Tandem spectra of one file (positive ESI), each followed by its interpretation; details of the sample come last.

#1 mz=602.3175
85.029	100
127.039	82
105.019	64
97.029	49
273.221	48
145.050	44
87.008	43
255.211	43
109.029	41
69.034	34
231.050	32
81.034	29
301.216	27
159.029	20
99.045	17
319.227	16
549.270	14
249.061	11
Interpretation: Likely formula C29H44O12 ([M+NH4]+, ion C29H48NO12+). Energy setting: 27.5.
Fragment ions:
69.034 C4H5O+
81.034 C5H5O+
85.029 C4H5O2+
87.008 C3H3O3+
97.029 C5H5O2+
99.045 C5H7O2+
105.019 C3H5O4+
109.029 C6H5O2+
127.039 C6H7O3+
145.050 C6H9O4+
159.029 C6H7O5+
231.050 C9H11O7+
249.061 C9H13O8+
255.211 C19H27+
273.221 C19H29O+
301.216 C20H29O2+
319.227 C20H31O3+
549.270 C29H41O10+ (loss of 2 H2O + NH3)

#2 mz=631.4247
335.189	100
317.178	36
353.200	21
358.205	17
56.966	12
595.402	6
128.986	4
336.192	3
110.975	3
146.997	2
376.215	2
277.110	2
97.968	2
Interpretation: No annotation. Energy setting: 27.5.

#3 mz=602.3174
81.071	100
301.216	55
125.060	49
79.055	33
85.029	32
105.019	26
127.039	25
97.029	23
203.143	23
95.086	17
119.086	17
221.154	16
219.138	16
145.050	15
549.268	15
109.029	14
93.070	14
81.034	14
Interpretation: Likely formula C29H44O12 ([M+NH4]+, ion C29H48NO12+). Energy setting: 27.5.
Fragment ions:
79.055 C6H7+
81.034 C5H5O+
81.071 C6H9+
85.029 C4H5O2+
93.070 C7H9+
95.086 C7H11+
97.029 C5H5O2+
105.019 C3H5O4+
109.029 C6H5O2+
119.086 C9H11+
125.060 C7H9O2+
127.039 C6H7O3+
145.050 C6H9O4+
203.143 C14H19O+
219.138 C14H19O2+
221.154 C14H21O2+
301.216 C20H29O2+
549.268 C29H41O10+ (loss of 2 H2O + NH3)

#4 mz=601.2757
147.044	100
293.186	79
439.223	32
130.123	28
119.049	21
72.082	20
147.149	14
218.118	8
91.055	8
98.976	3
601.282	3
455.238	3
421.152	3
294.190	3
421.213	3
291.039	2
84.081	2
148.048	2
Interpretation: Likely formula C31H40N2O10 ([M+H]+, ion C31H41N2O10+). Class: Cinnamic acids and derivatives. Energy setting: 27.5.
Fragment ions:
72.082 C4H10N+
91.055 C7H7+
119.049 C8H7O+
130.123 C7H16NO+
147.044 C9H7O2+
147.149 C7H19N2O+
218.118 C13H16NO2+
293.186 C16H25N2O3+
439.223 C25H31N2O5+
601.282 C31H41N2O10+ precursor

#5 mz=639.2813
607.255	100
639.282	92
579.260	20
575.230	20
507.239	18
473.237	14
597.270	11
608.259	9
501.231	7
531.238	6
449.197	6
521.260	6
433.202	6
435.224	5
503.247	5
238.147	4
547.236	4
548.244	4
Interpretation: Likely formula C36H38N4O7 ([M+H]+, ion C36H39N4O7+). Class: Tetrapyrroles and derivatives. Energy setting: 27.5.
Fragment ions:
435.224 C21H31N4O6+
507.239 C31H31N4O3+
575.230 C34H31N4O5+ (loss of C2H8O2)
579.260 C34H35N4O5+ (loss of C2H4O2)
597.270 C34H37N4O6+ (loss of C2H2O)
607.255 C35H35N4O6+ (loss of CH4O)
639.282 C36H39N4O7+ precursor

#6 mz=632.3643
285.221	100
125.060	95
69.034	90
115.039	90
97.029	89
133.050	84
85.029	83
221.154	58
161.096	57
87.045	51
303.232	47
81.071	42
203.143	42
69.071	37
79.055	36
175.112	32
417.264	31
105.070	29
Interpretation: Likely formula C31H50O12 ([M+NH4]+, ion C31H54NO12+). Energy setting: 27.5.
Fragment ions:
69.034 C4H5O+
69.071 C5H9+
79.055 C6H7+
81.071 C6H9+
85.029 C4H5O2+
87.045 C4H7O2+
97.029 C5H5O2+
105.070 C8H9+
115.039 C5H7O3+
125.060 C7H9O2+
133.050 C5H9O4+
161.096 C11H13O+
175.112 C12H15O+
203.143 C14H19O+
221.154 C14H21O2+
285.221 C20H29O+
303.232 C20H31O2+

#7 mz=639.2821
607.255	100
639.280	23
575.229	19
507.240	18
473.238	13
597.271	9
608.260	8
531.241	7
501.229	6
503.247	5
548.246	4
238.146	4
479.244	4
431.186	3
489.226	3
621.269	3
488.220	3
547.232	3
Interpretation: Likely formula C36H38N4O7 ([M+H]+, ion C36H39N4O7+). Energy setting: 27.5.
Fragment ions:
507.240 C31H31N4O3+
531.241 C33H31N4O3+
575.229 C34H31N4O5+ (loss of C2H8O2)
597.271 C34H37N4O6+ (loss of C2H2O)
607.255 C35H35N4O6+ (loss of CH4O)
639.280 C36H39N4O7+ precursor

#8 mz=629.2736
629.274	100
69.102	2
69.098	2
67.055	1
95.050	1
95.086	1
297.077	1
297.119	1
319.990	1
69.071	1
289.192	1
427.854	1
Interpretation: No confident match or formula. Energy setting: 27.5.

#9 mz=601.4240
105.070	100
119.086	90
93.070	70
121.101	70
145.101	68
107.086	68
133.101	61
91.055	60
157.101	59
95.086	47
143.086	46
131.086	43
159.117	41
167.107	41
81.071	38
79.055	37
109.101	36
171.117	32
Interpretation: Ion formula C40H57O4+; adduct and structure open. Class: Prenol lipids. Energy setting: 27.5.
Fragment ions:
79.055 C6H7+
81.071 C6H9+
91.055 C7H7+
93.070 C7H9+
95.086 C7H11+
105.070 C8H9+
107.086 C8H11+
109.101 C8H13+
119.086 C9H11+
121.101 C9H13+
131.086 C10H11+
133.101 C10H13+
143.086 C11H11+
145.101 C11H13+
157.101 C12H13+
159.117 C12H15+
167.107 C10H15O2+
171.117 C13H15+

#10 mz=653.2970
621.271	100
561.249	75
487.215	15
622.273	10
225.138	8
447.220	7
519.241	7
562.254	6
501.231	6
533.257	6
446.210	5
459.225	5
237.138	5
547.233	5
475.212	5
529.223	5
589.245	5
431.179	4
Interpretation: Likely formula C37H40N4O7 ([M+H]+, ion C37H41N4O7+). Class: Tetrapyrroles and derivatives. Energy setting: 27.5.
Structure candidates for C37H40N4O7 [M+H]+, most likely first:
C=Cc1c2[nH]c(c1C)C=C1N=C(C(=C(O)C(=O)OC)C3=NC(=CC4=NC(=C2)C(C)=C4CC)C(C)=C3C(=O)OC)C(CCC(=O)OC)C1C (14%)
C=Cc1c(C)c2cc3nc(c4c5nc(cc6[nH]c(cc1[nH]2)c(C)c6CC)C(C)=C5C(=O)OC4(OC)C(=O)OC)C(CCC(=O)OC)C3C (8%)
not listed (78%)
Fragment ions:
225.138 C15H17N2+
237.138 C16H17N2+
459.225 C23H31N4O6+
475.212 C29H31O6+
487.215 C33H29NO3+•
529.223 C32H33O7+
561.249 C34H33N4O4+ (loss of C3H8O3)
589.245 C35H33N4O5+ (loss of C2H8O2)
621.271 C36H37N4O6+ (loss of CH4O)

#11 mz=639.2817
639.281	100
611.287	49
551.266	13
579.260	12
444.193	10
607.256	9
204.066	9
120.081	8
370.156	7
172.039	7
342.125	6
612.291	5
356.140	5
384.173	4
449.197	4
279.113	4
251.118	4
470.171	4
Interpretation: Likely formula C36H38N4O7 ([M+H]+, ion C36H39N4O7+). Class: Tetrapyrroles and derivatives. Energy setting: 27.5.
Fragment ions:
120.081 C8H10N+
172.039 C10H6NO2+
204.066 C11H10NO3+
251.118 C16H15N2O+
279.113 C17H15N2O2+
342.125 C21H16N3O2+
356.140 C22H18N3O2+
370.156 C23H20N3O2+
444.193 C26H26N3O4+
470.171 C27H24N3O5+
551.266 C33H35N4O4+ (loss of C3H4O3)
579.260 C34H35N4O5+ (loss of C2H4O2)
607.256 C35H35N4O6+ (loss of CH4O)
611.287 C35H39N4O6+ (loss of CO)
639.281 C36H39N4O7+ precursor

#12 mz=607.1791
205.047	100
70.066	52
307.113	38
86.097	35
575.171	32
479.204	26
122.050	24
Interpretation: No annotation. Energy setting: 27.5.

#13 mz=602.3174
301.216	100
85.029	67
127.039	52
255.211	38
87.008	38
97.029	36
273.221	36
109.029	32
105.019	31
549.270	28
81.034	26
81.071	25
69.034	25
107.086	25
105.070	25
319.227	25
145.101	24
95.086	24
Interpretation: Likely formula C29H44O12 ([M+NH4]+, ion C29H48NO12+). Energy setting: 27.5.
Fragment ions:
69.034 C4H5O+
81.034 C5H5O+
81.071 C6H9+
85.029 C4H5O2+
87.008 C3H3O3+
95.086 C7H11+
97.029 C5H5O2+
105.019 C3H5O4+
105.070 C8H9+
107.086 C8H11+
109.029 C6H5O2+
127.039 C6H7O3+
145.101 C11H13+
255.211 C19H27+
273.221 C19H29O+
301.216 C20H29O2+
319.227 C20H31O3+
549.270 C29H41O10+ (loss of 2 H2O + NH3)

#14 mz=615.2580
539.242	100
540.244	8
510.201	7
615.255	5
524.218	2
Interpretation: Not annotated. Energy setting: 27.5.

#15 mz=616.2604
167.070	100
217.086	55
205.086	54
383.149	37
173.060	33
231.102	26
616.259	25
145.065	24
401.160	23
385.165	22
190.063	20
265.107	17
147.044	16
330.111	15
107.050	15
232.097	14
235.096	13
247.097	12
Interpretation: Likely formula C28H38O14 ([M+NH4]+, ion C28H42NO14+). Class: Lignan glycosides. Energy setting: 27.5.
Fragment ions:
107.050 C7H7O+
145.065 C10H9O+
147.044 C9H7O2+
167.070 C9H11O3+
173.060 C11H9O2+
190.063 C11H10O3+•
205.086 C12H13O3+
217.086 C13H13O3+
231.102 C14H15O3+
232.097 C13H14NO3+
247.097 C14H15O4+
265.107 C14H17O5+
330.111 C18H18O6+•
616.259 C28H42NO14+ precursor

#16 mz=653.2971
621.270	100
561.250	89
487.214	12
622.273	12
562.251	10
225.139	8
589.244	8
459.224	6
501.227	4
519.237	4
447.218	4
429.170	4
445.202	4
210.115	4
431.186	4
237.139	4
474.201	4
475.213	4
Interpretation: Likely formula C37H40N4O7 ([M+H]+, ion C37H41N4O7+). Energy setting: 27.5.
Structure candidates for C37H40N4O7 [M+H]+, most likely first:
C=Cc1c2[nH]c(c1C)C=C1N=C(C(=C(O)C(=O)OC)C3=NC(=CC4=NC(=C2)C(C)=C4CC)C(C)=C3C(=O)OC)C(CCC(=O)OC)C1C (14%)
C=Cc1c(C)c2cc3nc(c4c5nc(cc6[nH]c(cc1[nH]2)c(C)c6CC)C(C)=C5C(=O)OC4(OC)C(=O)OC)C(CCC(=O)OC)C3C (8%)
not listed (78%)
Fragment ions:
225.139 C15H17N2+
459.224 C23H31N4O6+
501.227 C31H33O6+
561.250 C34H33N4O4+ (loss of C3H8O3)
589.244 C35H33N4O5+ (loss of C2H8O2)
621.270 C36H37N4O6+ (loss of CH4O)

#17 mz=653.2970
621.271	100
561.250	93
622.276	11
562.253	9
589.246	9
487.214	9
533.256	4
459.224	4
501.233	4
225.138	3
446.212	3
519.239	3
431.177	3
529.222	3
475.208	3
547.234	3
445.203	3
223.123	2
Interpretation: Likely formula C37H40N4O7 ([M+H]+, ion C37H41N4O7+). Class: Tetrapyrroles and derivatives. Energy setting: 27.5.
Structure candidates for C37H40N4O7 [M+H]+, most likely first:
C=Cc1c2[nH]c(c1C)C=C1N=C(C(=C(O)C(=O)OC)C3=NC(=CC4=NC(=C2)C(C)=C4CC)C(C)=C3C(=O)OC)C(CCC(=O)OC)C1C (14%)
C=Cc1c(C)c2cc3nc(c4c5nc(cc6[nH]c(cc1[nH]2)c(C)c6CC)C(C)=C5C(=O)OC4(OC)C(=O)OC)C(CCC(=O)OC)C3C (8%)
not listed (78%)
Fragment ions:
561.250 C34H33N4O4+ (loss of C3H8O3)
589.246 C35H33N4O5+ (loss of C2H8O2)
621.271 C36H37N4O6+ (loss of CH4O)

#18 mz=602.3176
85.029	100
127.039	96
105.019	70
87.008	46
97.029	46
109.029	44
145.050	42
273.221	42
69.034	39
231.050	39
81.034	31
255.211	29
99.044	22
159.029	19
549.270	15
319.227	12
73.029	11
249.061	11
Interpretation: Likely formula C29H44O12 ([M+NH4]+, ion C29H48NO12+). Class: Prenol lipids. Energy setting: 27.5.
Fragment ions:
69.034 C4H5O+
73.029 C3H5O2+
81.034 C5H5O+
85.029 C4H5O2+
87.008 C3H3O3+
97.029 C5H5O2+
99.044 C5H7O2+
105.019 C3H5O4+
109.029 C6H5O2+
127.039 C6H7O3+
145.050 C6H9O4+
159.029 C6H7O5+
231.050 C9H11O7+
249.061 C9H13O8+
255.211 C19H27+
273.221 C19H29O+
319.227 C20H31O3+
549.270 C29H41O10+ (loss of 2 H2O + NH3)

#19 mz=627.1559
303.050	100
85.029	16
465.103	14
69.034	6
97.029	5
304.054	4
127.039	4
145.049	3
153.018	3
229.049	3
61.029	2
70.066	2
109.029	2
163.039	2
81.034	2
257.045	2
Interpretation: [M+H]+ of C27H30O17: Quercetin 3-O-sophoroside, O=c1c(OC2OC(CO)C(O)C(O)C2OC2OC(CO)C(O)C(O)C2O)c(-c2ccc(O)c(O)c2)oc2cc(O)cc(O)c12, or an isomer much like it. Class: Flavonoids. Energy setting: 27.5.
Structure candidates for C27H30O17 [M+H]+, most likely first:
q-Gal-glu, O=c1c(OC2OC(CO)C(O)C(O)C2O)c(-c2ccc(O)c(O)c2)oc2cc(OC3OC(CO)C(O)C(O)C3O)cc(O)c12 (24%)
Quercetin 3-gentiobioside, O=c1c(OC2OC(COC3OC(CO)C(O)C(O)C3O)C(O)C(O)C2O)c(-c2ccc(O)c(O)c2)oc2cc(O)cc(O)c12 (7%)
Quercetin 3-O-sophoroside, O=c1c(OC2OC(CO)C(O)C(O)C2OC2OC(CO)C(O)C(O)C2O)c(-c2ccc(O)c(O)c2)oc2cc(O)cc(O)c12 (7%)
Quercetin-3,4'-O-di-beta-glucoside, O=c1c(OC2OC(CO)C(O)C(O)C2O)c(-c2ccc(OC3OC(CO)C(O)C(O)C3O)c(O)c2)oc2cc(O)cc(O)c12 (4%)
Quercetin 3-beta-laminaribioside, O=c1c(OC2OC(CO)C(O)C(OC3OC(CO)C(O)C(O)C3O)C2O)c(-c2ccc(O)c(O)c2)oc2cc(O)cc(O)c12 (4%)
not listed (54%)
Fragment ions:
69.034 C4H5O+
85.029 C4H5O2+
97.029 C5H5O2+
303.050 C15H11O7+
465.103 C21H21O12+

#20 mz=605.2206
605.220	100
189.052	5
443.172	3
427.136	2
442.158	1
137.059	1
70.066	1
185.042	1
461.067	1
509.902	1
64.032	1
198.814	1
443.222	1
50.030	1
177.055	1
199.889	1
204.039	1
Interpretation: Unknown. Energy setting: 27.5.

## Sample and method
Species named by the depositors: Sagittaria trifolia
Acquired on: Q Exactive
Project: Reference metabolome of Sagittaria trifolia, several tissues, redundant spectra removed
